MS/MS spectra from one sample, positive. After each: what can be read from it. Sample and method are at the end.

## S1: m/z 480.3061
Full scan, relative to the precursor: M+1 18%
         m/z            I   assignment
     62.0606           23    C2H8NO+
     69.0705            5      C5H9+
     81.0703            6      C6H9+
     83.0859            5     C6H11+
     95.0857            5     C7H11+
     97.1013            4
    109.1011            3
    155.0097            5   C3H8O5P+
    265.2507            3
    308.2937           10 C20H38NO+ loss of C3H9O6P
    339.2879          100 C21H39O3+ loss of C2H8NO4P
    340.2913           18
    462.2951            5
    480.3018            3
Call: lysophosphatidylethanolamine; LPE 18:1; C23H46NO7P; [M+H]+. The chain is known only by its carbons and double bonds. Elutes at 9.4 min. Energy setting: 30.

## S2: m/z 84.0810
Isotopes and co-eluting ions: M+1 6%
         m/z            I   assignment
     53.0028           18
     56.0501          100 C3H6N+ loss of C2H4
     67.0546            7 C5H7+ loss of NH3
     80.0403            3
     84.0811           22 C5H10N+ (precursor)
Call: Composition C5H10N+; not identified further. Elutes at 9.4 min. Energy setting: 30.
Ranked candidates for C5H9N [M+H]+: 0.31 Pentanenitrile, CCCCC#N; 0.04 2-methyl-3-methylideneazetidine, C=C1CNC1C; 0.65 other

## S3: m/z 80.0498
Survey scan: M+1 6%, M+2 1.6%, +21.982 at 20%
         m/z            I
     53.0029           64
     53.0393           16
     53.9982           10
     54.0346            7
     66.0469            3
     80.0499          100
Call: Unassigned. Elutes at 9.4 min. Energy setting: 30.

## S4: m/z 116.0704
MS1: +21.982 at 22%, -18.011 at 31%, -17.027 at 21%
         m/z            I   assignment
     60.0450            3
     70.0656          100 C4H8N+ loss of CH2O2
     71.0688            4
     74.9380            8
     92.9483            6
    116.0704           28 C5H10NO2+ (precursor)
Call: Composition C5H10NO2+; not identified further. Class: Carboxylic acids and derivatives. Elutes at 9.4 min. Energy setting: 30.

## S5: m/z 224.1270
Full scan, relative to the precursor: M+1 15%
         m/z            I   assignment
     58.0657           10 C3H8N+ loss of C9H10O3
     60.0814            6 C3H10N+ loss of C9H8O3
     79.0546            6 C6H7+ loss of C6H11NO3
     91.0544            2 C7H7+ loss of C5H11NO3
     93.0701           19 C7H9+ loss of C5H9NO3
    121.0645           17 C8H9O+ loss of C4H9NO2
    155.9739            8
    156.9828            4
    165.0540           39 C9H9O3+ loss of C3H9N
    166.0574            3
    177.9556            6
    200.9715           10
    207.0756            3
    224.1271          100 C12H18NO3+ (precursor)
Call: Composition C12H18NO3+; not identified further. Elutes at 9.4 min. Energy setting: 30.

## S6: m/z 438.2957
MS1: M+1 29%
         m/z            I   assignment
     84.0811            7    C5H10N+
    155.0098            7   C3H8O5P+
    266.2831          100 C18H36N+ loss of C3H9O6P
    267.2865           16
    284.2936           42 C18H38NO+ loss of C3H7O5P
    285.2970            6
    364.2599            7 C18H39NO4P+ loss of C3H6O2
    420.2855           24 C21H43NO5P+ loss of H2O
    421.2878            4
    438.2962           48 C21H45NO6P+ (precursor)
Call: LPE O-16:1, C21H44NO6P, [M+H]+ (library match). Elutes at 9.4 min. Energy setting: 30.

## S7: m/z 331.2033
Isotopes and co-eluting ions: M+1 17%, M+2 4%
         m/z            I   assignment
     81.0703            6      C6H9+
     95.0856            5     C7H11+
     97.0108            9     C5H5S+
    132.0111            5 C4H6NO2S+ loss of C12H25NO
    210.1844          100 C13H24NO+ loss of C3H7NO2S
    211.1879           11
    225.1302            6 C13H21OS+ loss of C3H10N2O2
    251.1453           15 C15H23OS+ loss of CH8N2O2
    253.1302            5
    268.1717           35
    285.1978            8
    286.1815           18
    314.1771           29 C16H28NO3S+ loss of NH3
    331.2035           86 C16H31N2O3S+ (precursor)
Call: Composition C16H31N2O3S+; not identified further. Class: Carboxylic acids and derivatives. Elutes at 9.4 min. Energy setting: 30.

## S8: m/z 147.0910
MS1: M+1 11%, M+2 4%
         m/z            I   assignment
     79.0546            1 C6H7+ loss of C3H4N2
     91.0543            1 C7H7+ loss of C2H4N2
    106.0654            1 C7H8N+ loss of C2H3N
    123.9641            1
    132.0680            1   C8H8N2+•
    147.0911          100 C9H11N2+ (precursor)
Call: Composition C9H11N2+; not identified further. Elutes at 9.4 min. Energy setting: 30.

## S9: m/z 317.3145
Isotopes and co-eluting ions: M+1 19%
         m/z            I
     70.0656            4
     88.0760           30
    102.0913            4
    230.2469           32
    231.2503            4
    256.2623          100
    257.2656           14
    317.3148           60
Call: Unknown. Elutes at 9.5 min. Energy setting: 30.

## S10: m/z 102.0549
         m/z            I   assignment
     56.0501           16 C3H6N+ loss of CH2O2
     56.9654           44
     57.0341            9 C3H5O+ loss of CH3NO
     57.0705            6
     60.0450          100 C2H6NO+ loss of C2H2O
     70.0130            3
     74.0605           31 C3H8NO+ loss of CO
     74.0969            4
     79.0182           23
     84.0447           14 C4H6NO+ loss of H2O
     85.0287           89 C4H5O2+ loss of NH3
     86.0320            4
     88.0234           22
    102.0550           29 C4H8NO2+ (precursor)
Call: Composition C4H8NO2+; not identified further. Elutes at 9.5 min. Energy setting: 30.

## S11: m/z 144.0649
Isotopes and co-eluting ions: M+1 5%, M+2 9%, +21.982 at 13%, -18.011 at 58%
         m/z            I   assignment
     62.9294            4
     70.0656           14 C4H8N+ loss of C2H2O3
     71.0497           10 C4H7O+ loss of C2H3NO2
     81.0338            4
     84.0446            8 C4H6NO+ loss of C2H4O2
     85.0287            5 C4H5O2+ loss of C2H5NO
     98.0602          100 C5H8NO+ loss of CH2O2
     98.0966           20
     99.0442           33 C5H7O2+ loss of CH3NO
     99.0634            5
    121.9659           25
    126.0544            4
    127.0386            8 C6H7O3+ loss of NH3
    144.0650           51 C6H10NO3+ (precursor)
Call: Composition C6H10NO3+; not identified further. Elutes at 9.5 min. Energy setting: 30.

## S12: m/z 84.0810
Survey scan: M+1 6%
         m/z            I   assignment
     53.0028           23
     56.0502          100 C3H6N+ loss of C2H4
     63.0800            4
     67.0546           19 C5H7+ loss of NH3
     84.0811           29 C5H10N+ (precursor)
Call: Composition C5H10N+; not identified further. Elutes at 9.5 min. Energy setting: 30.
Ranked candidates for C5H9N [M+H]+: 0.31 Pentanenitrile, CCCCC#N; 0.04 2-methyl-3-methylideneazetidine, C=C1CNC1C; 0.65 other

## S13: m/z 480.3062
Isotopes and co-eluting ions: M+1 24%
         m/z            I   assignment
     62.0606           22    C2H8NO+
     69.0705            5      C5H9+
     81.0703            4      C6H9+
     83.0859            6     C6H11+
     95.0857            5     C7H11+
     97.1013            5     C7H13+
    109.1011            3
    155.0097            6   C3H8O5P+
    216.0625            3
    265.2516            4   C18H33O+
    308.2932           10
    339.2879          100 C21H39O3+ loss of C2H8NO4P
    340.2913           16
    462.2943            4
Call: [M+H]+ of LPE 18:1, C23H46NO7P (rule-based lipid annotation). Elutes at 9.5 min. Energy setting: 30.

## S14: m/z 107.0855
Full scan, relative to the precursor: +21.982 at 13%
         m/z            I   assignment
     53.0391            4 C4H5+ loss of C4H6
     65.0390            8 C5H5+ loss of C3H6
     67.0547            4
     79.0546           37 C6H7+ loss of C2H4
     80.0499           25
     85.0072            7
     91.0544          100 C7H7+ loss of CH4
     92.0573            6
     95.0493            4
     96.0445            3
    105.0699           37
    107.0855           82 C8H11+ (precursor)
Call: Composition C8H11+; not identified further. Elutes at 9.5 min. Energy setting: 30.
Ranked candidates for C8H12O [M+H-H2O]+: 0.07 2,5-dimethylcyclohexa-2,4-dien-1-ol, CC1=CC=C(C)C(O)C1; 0.06 1,5-dimethylcyclohexa-2,4-dien-1-ol, CC1=CC=CC(C)(O)C1; 0.05 1,4-dimethylcyclohexa-2,4-dien-1-ol, CC1=CCC(C)(O)C=C1; 0.82 other

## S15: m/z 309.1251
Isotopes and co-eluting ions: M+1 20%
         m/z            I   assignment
     59.0610            8    C2H7N2+
     91.0545            8      C7H7+
    100.0394           13   C4H6NO2+
    128.0525           52 C6H10NS+ loss of C9H11NO3
    136.0752           14 C8H10NO+ loss of C7H11NO2S
    146.0628            7 C6H12NOS+ loss of C9H9NO2
    174.0577          100 C7H12NO2S+ loss of C8H9NO
    175.0610            7
    177.1016           14 C10H13N2O+ loss of C5H8O2S
    250.1766           11
    263.1200           17
    309.1254           76 C15H21N2O3S+ (precursor)
Call: Composition C15H21N2O3S+; not identified further. Class: Carboxylic acids and derivatives. Elutes at 9.5 min. Energy setting: 30.

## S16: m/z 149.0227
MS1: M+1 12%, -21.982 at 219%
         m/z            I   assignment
     56.0500            3
     65.0392            4 C5H5+ loss of C3O3
     93.0336            3 C6H5O+ loss of C2O2
     93.0700            2
    104.0528            3
    108.0444            2
    121.0282           23 C7H5O2+ loss of CO
    121.0392            6
    122.0316            2
    122.0596            2
    126.0547            1
    131.0489            3
    135.1039            1
    149.0229          100 C8H5O3+ (precursor)
Call: Composition C8H5O3+; not identified further. Elutes at 9.5 min. Energy setting: 30.

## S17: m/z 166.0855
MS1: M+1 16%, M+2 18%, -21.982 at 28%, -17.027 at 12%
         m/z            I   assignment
     84.9600            9
    114.1094            3
    120.0806          100 C8H10N+ loss of CH2O2
    121.0839            5
    131.0486            4 C9H7O+ loss of H2O + NH3
    142.9664           14
    166.0856            9 C9H12NO2+ (precursor)
Call: Composition C9H12NO2+; not identified further. Class: Carboxylic acids and derivatives. Elutes at 9.5 min. Energy setting: 30.

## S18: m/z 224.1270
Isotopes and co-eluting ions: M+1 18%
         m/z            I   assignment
     58.0658           11 C3H8N+ loss of C9H10O3
     60.0814            7 C3H10N+ loss of C9H8O3
     79.0546            7 C6H7+ loss of C6H11NO3
     93.0701           21 C7H9+ loss of C5H9NO3
    119.0488            2 C8H7O+ loss of C4H11NO2
    121.0646           17 C8H9O+ loss of C4H9NO2
    155.9742            9
    156.9828            4
    165.0540           41 C9H9O3+ loss of C3H9N
    166.0574            3
    177.9556            8
    200.9716           12
    207.0757            4
    224.1272          100 C12H18NO3+ (precursor)
Call: Composition C12H18NO3+; not identified further. Elutes at 9.5 min. Energy setting: 30.

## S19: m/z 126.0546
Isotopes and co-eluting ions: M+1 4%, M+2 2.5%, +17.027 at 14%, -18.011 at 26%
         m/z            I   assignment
     53.0392           11 C4H5+ loss of C2H3NO2
     55.0185           18 C3H3O+ loss of C3H5NO
     71.0496           19 C4H7O+ loss of C2HNO
     80.0498           25 C5H6N+ loss of CH2O2
     81.0338           20 C5H5O+ loss of CH3NO
     81.0702           16
     84.0447           30 C4H6NO+ loss of C2H2O
     84.9599           17
     98.0602           19 C5H8NO+ loss of CO
    108.0443           61 C6H6NO+ loss of H2O
    109.0284           37 C6H5O2+ loss of NH3
    109.0398            8
    110.0237           12 C5H4NO2+ loss of CH4
    126.0547          100 C6H8NO2+ (precursor)
Call: Composition C6H8NO2+; not identified further. Elutes at 9.5 min. Energy setting: 30.

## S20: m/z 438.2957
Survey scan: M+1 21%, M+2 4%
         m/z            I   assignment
     84.0811            8    C5H10N+
    155.0097            6   C3H8O5P+
    266.2831          100 C18H36N+ loss of C3H9O6P
    267.2863           16
    284.2935           43 C18H38NO+ loss of C3H7O5P
    285.2968            6
    364.2595            8 C18H39NO4P+ loss of C3H6O2
    420.2853           22
    421.2888            4
    438.2960           44 C21H45NO6P+ (precursor)
Call: Lipid LPE O-16:1 (C21H44NO6P, [M+H]+), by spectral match. Double-bond position and branching are not determined. Elutes at 9.5 min. Energy setting: 30.

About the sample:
Species: Homo sapiens
This injection: method: positive mode, HSS T3 reversed phase; strain: RKO; time: 72 h pyruvate deprivation; material: colorectal cancer cells; treatment: nicotinamide 10 mM for 6 h, then pyruvate deprivation; sample source: cell
Dataset: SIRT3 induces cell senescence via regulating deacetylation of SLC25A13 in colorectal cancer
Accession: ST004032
